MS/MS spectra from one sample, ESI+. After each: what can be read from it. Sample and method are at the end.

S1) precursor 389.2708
197.1362 23 C15H17+
337.2516 28
353.2516 96 C24H33O2+ loss of 2 H2O
354.2567 25
355.2664 65
371.2613 100 C24H35O3+ loss of H2O
372.2617 28
373.2732 45
387.2557 24
389.2729 65 precursor
Annotation: Ion formula C24H37O4+; adduct and structure open. (p = 1.00). Retention 5.5 min.

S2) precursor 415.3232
123.1195 18 C9H15+
133.1038 22 C10H13+
145.1003 14
149.1367 17
187.1493 16 C14H19+
213.1623 26
355.2665 41 C24H35O2+ loss of C3H8O
397.3128 100 C27H41O2+ loss of H2O
413.3061 13
415.3202 50 precursor
Annotation: Ion formula C27H43O3+; adduct and structure open. Class: Steroids and steroid derivatives. (p = 0.99). Retention 5.8 min.

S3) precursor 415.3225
187.1510 20 C14H19+
213.1671 25 C16H21+
227.1759 15
355.2671 28 C24H35O2+ loss of C3H8O
357.2780 17 C24H37O2+ loss of C3H6O
373.2740 17 C24H37O3+ loss of C3H6
397.3088 100 C27H41O2+ loss of H2O
398.3151 33
413.3077 34
415.3258 97 precursor
Annotation: Ion formula C27H43O3+; adduct and structure open. Class: Steroids and steroid derivatives. (p = 0.99). Retention 5.7 min.

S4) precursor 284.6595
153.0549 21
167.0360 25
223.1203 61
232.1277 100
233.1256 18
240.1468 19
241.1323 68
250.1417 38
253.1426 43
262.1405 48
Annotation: Unassigned. Retention 5.6 min.

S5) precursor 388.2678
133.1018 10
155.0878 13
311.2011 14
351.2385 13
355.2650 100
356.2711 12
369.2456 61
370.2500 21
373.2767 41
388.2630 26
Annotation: Unknown. Retention 5.8 min.

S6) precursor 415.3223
133.1016 19 C10H13+
135.1178 20 C10H15+
145.1007 17 C11H13+
159.1192 28 C12H15+
183.1182 16 C14H15+
289.2193 22 C19H29O2+
357.2797 100 C24H37O2+ loss of C3H6O
358.2863 21
397.3088 89 C27H41O2+ loss of H2O
415.3197 63 precursor
Annotation: Ion formula C27H43O3+; adduct and structure open. (p = 1.00). Retention 5.8 min.

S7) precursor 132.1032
86.0963 100 C5H12N+ loss of CH2O2
87.1012 5
105.0730 4
122.0215 4
132.1031 68 precursor
Annotation: Ion C6H14NO2+, likely [M+H]+ of C6H13NO2; structure open. (p = 0.96). Retention 5.9 min.
Chance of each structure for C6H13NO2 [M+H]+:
  30% Leucine, CC(C)CC(N)C(=O)O
  70% other

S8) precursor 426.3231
159.1190 21 C12H15+
337.2559 20 C24H33O+ loss of H11NO4
353.2501 33
355.2644 100 C24H35O2+ loss of H9NO3
356.2681 31
371.2597 20
373.2755 78 C24H37O3+ loss of 2 H2O + NH3
374.2773 23
389.2710 32
391.2840 83 C24H39O4+ loss of H2O + NH3
Annotation: Level 3: C24H40O5 | [M+NH4]+ | cholic acid or isomer | CC(CCC(=O)O)C1CCC2C3C(O)CC4CC(O)CCC4(C)C3CC(O)C12C. Retention 5.3 min.

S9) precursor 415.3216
147.1183 13 C11H15+
161.1378 13
199.1520 15 C15H19+
213.1691 19
355.2685 19 C24H35O2+ loss of C3H8O
357.2785 25 C24H37O2+ loss of C3H6O
397.3121 100 C27H41O2+ loss of H2O
398.3161 29
413.3074 26
415.3209 82 precursor
Annotation: Ion formula C27H43O3+; adduct and structure open. (p = 0.98). Retention 5.8 min.

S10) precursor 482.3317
75.0258 41 C3H7S+
92.0525 28 C3H10NS+
353.2080 20
428.3048 20 C27H42NOS+ loss of 3 H2O
446.3074 45 C27H44NO2S+ loss of 2 H2O
447.3084 21
464.3191 73 C27H46NO3S+ loss of H2O
465.3227 35
480.3133 35
482.3343 100 precursor
Annotation: Ion C27H48NO4S+, likely [M+H]+ of C27H47NO4S; structure open. (p = 0.93). Retention 5.5 min.
Chance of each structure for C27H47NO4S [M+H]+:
  26% CSCCNC(=O)CCC(C)C1CCC2C3C(O)C(O)C4CC(O)CCC4(C)C3CCC12C
  11% CSCCNC(=O)CCC(C)C1CCC2C3C(O)CC4CC(O)CCC4(C)C3CC(O)C12C
  7% CSCCNC1CCC2(C)C(C1)CC(O)C1C2CC(O)C2(C)C(C(C)CCC(=O)O)CCC12
  56% other

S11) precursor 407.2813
213.1663 20 C16H21+
243.1423 19
307.2445 18 C23H31+
335.2406 28 C24H31O+ loss of H8O4
353.2492 96 C24H33O2+ loss of 3 H2O
354.2526 16
371.2613 70 C24H35O3+ loss of 2 H2O
372.2610 18
389.2686 100 C24H37O4+ loss of H2O
407.2776 30 precursor
Annotation: Formula C24H38O5, ion [M+H]+. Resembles 3-alpha-7-beta-12-keto (CC(CCC(=O)O)C1CCC2C3C(O)CC4CC(O)CCC4(C)C3CC(=O)C12C) but not peak for peak; possibly an isomer. Retention 5.2 min.

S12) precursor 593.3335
180.1040 100 C10H14NO2+
301.1578 24
302.1623 10
303.1725 67 C17H23N2O3+
304.1750 10
343.1665 19
344.1737 7
468.2495 12 C26H34N3O5+
591.3186 19
593.3308 19
Annotation: Ion C33H45N4O6+, likely [M+H]+ of C33H44N4O6; structure open. (p = 0.97). Retention 5.8 min.
Chance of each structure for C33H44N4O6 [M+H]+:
  47% Urobilinogen, CCC1=C(C)C(Cc2[nH]c(Cc3[nH]c(CC4NC(=O)C(C)=C4CC)c(C)c3CCC(=O)O)c(CCC(=O)O)c2C)NC1=O
  14% CCC1=C(C)C(Cc2[nH]c(Cc3[nH]c(CC4NC(=O)C(CC)=C4C)c(C)c3CCC(=O)O)c(CCC(=O)O)c2C)NC1=O
  39% other

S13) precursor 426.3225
337.2545 18 C24H33O+ loss of H11NO4
353.2549 19
355.2643 100 C24H35O2+ loss of H9NO3
356.2679 23
371.2587 18
373.2754 98 C24H37O3+ loss of 2 H2O + NH3
374.2802 20
389.2674 23
391.2878 38 C24H39O4+ loss of H2O + NH3
426.3205 32 precursor
Annotation: Tentative: cholic acid (C24H40O5, [M+NH4]+), CC(CCC(=O)O)C1CCC2C3C(O)CC4CC(O)CCC4(C)C3CC(O)C12C, or a close isomer. Retention 5.3 min.

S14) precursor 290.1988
145.1019 21 C11H13+
153.1282 21 C10H17O+
163.1130 31 C11H15O+
181.1229 29 C11H17O2+
192.1123 16
209.1163 52
227.1308 68 C12H19O4+ loss of C2H9NO
255.1635 100 C14H23O4+ loss of H2O + NH3
256.1666 18
273.1735 14 C14H25O5+ loss of NH3
Annotation: Ion formula C14H28NO5+; adduct and structure open. (p = 0.93). Retention 5.3 min.

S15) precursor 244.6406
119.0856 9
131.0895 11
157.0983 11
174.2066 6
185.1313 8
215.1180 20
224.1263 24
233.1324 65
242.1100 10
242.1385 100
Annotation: Unknown. Retention 5.7 min.

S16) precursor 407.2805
147.1181 18 C11H15+
213.1652 24 C16H21+
243.1422 24
307.2438 20 C23H31+
353.2494 100 C24H33O2+ loss of 3 H2O
371.2592 99 C24H35O3+ loss of 2 H2O
372.2624 22
389.2692 94 C24H37O4+ loss of H2O
390.2724 21
407.2810 54 precursor
Annotation: Tentative: 3-alpha-7-beta-12-keto (C24H38O5, [M+H]+), CC(CCC(=O)O)C1CCC2C3C(O)CC4CC(O)CCC4(C)C3CC(=O)C12C, or a close isomer. Retention 5.2 min.

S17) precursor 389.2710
121.1003 14 C9H13+
159.1176 15 C12H15+
335.2413 15 C24H31O+ loss of 3 H2O
353.2504 80 C24H33O2+ loss of 2 H2O
355.2640 42
369.2451 14
371.2617 68 C24H35O3+ loss of H2O
372.2611 14
373.2767 26
389.2707 100 precursor
Annotation: Ion formula C24H37O4+; adduct and structure open. (p = 1.00). Retention 5.5 min.

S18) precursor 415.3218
119.0868 17 C9H11+
133.1030 28 C10H13+
147.1173 34 C11H15+
159.1205 27
213.1659 19 C16H21+
357.2823 77 C24H37O2+ loss of C3H6O
397.3123 100 C27H41O2+ loss of H2O
398.3174 33
413.3069 24
415.3246 57 precursor
Annotation: Ion formula C27H43O3+; adduct and structure open. (p = 1.00). Retention 5.8 min.

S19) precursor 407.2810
199.1520 18 C15H19+
221.1567 21 C14H21O2+
343.2569 18
353.2520 66 C24H33O2+ loss of 3 H2O
355.2644 41
371.2604 100 C24H35O3+ loss of 2 H2O
372.2636 27
389.2692 68 C24H37O4+ loss of H2O
390.2663 26
407.2787 58
Annotation: Ion formula C24H39O5+; adduct and structure open. (p = 0.99). Retention 5.3 min.

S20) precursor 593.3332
124.0766 8 C7H10NO+
180.1042 100 C10H14NO2+
181.1053 9
301.1595 13
303.1724 93 C17H23N2O3+
304.1762 15
343.1679 13
344.1744 9
468.2505 14 C26H34N3O5+
593.3326 35 precursor
Annotation: Ion C33H45N4O6+, likely [M+H]+ of C33H44N4O6; structure open. (p = 0.99). Retention 5.8 min.
Chance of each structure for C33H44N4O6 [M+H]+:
  47% Urobilinogen, CCC1=C(C)C(Cc2[nH]c(Cc3[nH]c(CC4NC(=O)C(C)=C4CC)c(C)c3CCC(=O)O)c(CCC(=O)O)c2C)NC1=O
  14% CCC1=C(C)C(Cc2[nH]c(Cc3[nH]c(CC4NC(=O)C(CC)=C4C)c(C)c3CCC(=O)O)c(CCC(=O)O)c2C)NC1=O
  39% other

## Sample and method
Source: Mus musculus
Mass spectrometer: maXis
Study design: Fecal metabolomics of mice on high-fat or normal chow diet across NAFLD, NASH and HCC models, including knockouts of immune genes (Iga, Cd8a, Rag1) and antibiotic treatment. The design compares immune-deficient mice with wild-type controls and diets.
Sample: genotype: Cd8a knockout; extract: ethanol-water (9:1); material: feces; health: NASH, HCC, CD8KO; method: reverse phase C18, ESI positive, maXis Impact HD; strain: C57Bl/6; antibiotics: none; treatment: high-fat diet; time: 11 months
Title: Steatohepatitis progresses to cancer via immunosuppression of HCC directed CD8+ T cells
